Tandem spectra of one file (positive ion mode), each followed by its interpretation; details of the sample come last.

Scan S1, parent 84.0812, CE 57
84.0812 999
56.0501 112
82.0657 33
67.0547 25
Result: The ion is C5H10N+. Confidence 1.00. RT = 90 s.
Candidates, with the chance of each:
1,2,3,6-Tetrahydropyridine, C1=CCNCC1 as [M+H]+ 23%
Pentanenitrile, CCCCC#N as [M+H]+ 7%
Prolinol, OCC1CCCN1 as [M+H-H2O]+ 3%
other 67%
Peak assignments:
56.0501 C3H6N+
67.0547 C5H7+
84.0812 C5H10N+ precursor

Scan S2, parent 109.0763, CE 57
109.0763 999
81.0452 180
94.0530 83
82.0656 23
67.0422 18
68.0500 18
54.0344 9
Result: The ion is C6H9N2+. Confidence 1.00. RT = 90 s.
Peak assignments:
54.0344 C3H4N+
68.0500 C4H6N+
81.0452 C4H5N2+
82.0656 C5H8N+
94.0530 C5H6N2+•
109.0763 C6H9N2+ precursor

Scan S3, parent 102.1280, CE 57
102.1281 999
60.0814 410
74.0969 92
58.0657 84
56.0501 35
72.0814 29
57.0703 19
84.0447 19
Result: The ion is C6H16N+. Class: Organonitrogen compounds. Confidence 1.00. RT = 90 s.
Peak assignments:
57.0703 C4H9+
58.0657 C3H8N+
60.0814 C3H10N+
72.0814 C4H10N+
74.0969 C4H12N+
102.1281 C6H16N+ precursor

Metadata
Mass spectrometer: Thermo Q Exactive HF hybrid Orbitrap
Preparation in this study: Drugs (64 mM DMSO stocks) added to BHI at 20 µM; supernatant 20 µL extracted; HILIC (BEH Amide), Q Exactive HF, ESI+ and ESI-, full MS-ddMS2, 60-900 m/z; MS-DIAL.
Medium: Brain Heart Infusion
Run type: medium control
Material: bacterial growth medium
Dose: 20 µM
Run details: factor: Telmisartan
Dataset: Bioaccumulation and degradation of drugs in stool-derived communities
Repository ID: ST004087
